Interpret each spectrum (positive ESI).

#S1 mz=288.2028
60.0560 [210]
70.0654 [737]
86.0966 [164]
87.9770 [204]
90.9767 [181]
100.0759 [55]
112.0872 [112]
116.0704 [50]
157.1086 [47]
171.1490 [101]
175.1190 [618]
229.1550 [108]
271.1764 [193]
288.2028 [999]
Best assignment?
Tentative: 2-(2-amino-5-carbamimidamidopentanamido)-3-methylpentanoic acid (C12H25N5O3, [M+H]+), CCC(C)C(NC(=O)C(N)CCCN=C(N)N)C(=O)O, or a close isomer. The spectrum does not separate it from isoleucylarginine (CCC(C)C(N)C(=O)NC(CCCN=C(N)N)C(=O)O). RT 0.4 min.
Peaks: 70.0654 = C4H8N+; 86.0966 = C5H12N+; 112.0872 = C5H10N3+ (C7H16N2O3 lost); 116.0704 = C5H10NO2+ (C7H16N4O lost); 157.1086 = C6H13N4O+ (C6H13NO2 lost); 175.1190 = C6H15N4O2+ (C6H11NO lost); 229.1550 = C11H21N2O3+ (CH5N3 lost); 271.1764 = C12H23N4O3+ (NH3 lost); 288.2028 = C12H26N5O3+ (precursor)

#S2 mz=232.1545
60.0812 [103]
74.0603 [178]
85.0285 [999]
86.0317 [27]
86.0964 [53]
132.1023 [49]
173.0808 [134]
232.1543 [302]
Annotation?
C11H21NO4, seen as [M+H]+: CAR 4:0. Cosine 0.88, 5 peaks. RT 0.6 min.
Peaks: 60.0812 = C3H10N+ (C8H12O4 lost); 85.0285 = C4H5O2+ (C7H17NO2 lost); 173.0808 = C8H13O4+ (C3H9N lost); 232.1543 = C11H22NO4+ (precursor)

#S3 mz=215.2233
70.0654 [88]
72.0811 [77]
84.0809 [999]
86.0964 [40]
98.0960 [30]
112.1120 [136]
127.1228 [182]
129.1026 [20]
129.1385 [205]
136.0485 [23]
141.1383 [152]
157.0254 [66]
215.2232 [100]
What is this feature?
C11H27N4+; most likely C11H26N4 as [M+H]+. No structure assigned. RT 0.4 min.
Possible structures for C11H26N4 [M+H]+ (probability): C=NCCCNCCCCNCCCN, p=0.23; 1,4,8,12-tetrazacyclopentadecane, C1CNCCCNCCNCCCNC1, p=0.06; 1,4,7,11-tetrazacyclopentadecane, C1CCNCCNCCNCCCNC1, p=0.04; other, p=0.67
Peaks: 70.0654 = C4H8N+ (C7H19N3 lost); 72.0811 = C4H10N+ (C7H17N3 lost); 84.0809 = C5H10N+ (C6H17N3 lost); 112.1120 = C7H14N+ (C4H13N3 lost); 127.1228 = C7H15N2+ (C4H12N2 lost); 129.1385 = C7H17N2+ (C4H10N2 lost); 141.1383 = C8H17N2+ (C3H10N2 lost); 215.2232 = C11H27N4+ (precursor)

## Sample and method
Source: Rattus
MS platform: Q Exactive
Preparation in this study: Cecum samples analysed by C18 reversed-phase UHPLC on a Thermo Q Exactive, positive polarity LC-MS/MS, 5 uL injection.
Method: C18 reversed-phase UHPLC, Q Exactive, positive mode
Material: cecum
Project: SEED - Rat Cecum
Keywords: SEED, CMI, rat, cecum
MassIVE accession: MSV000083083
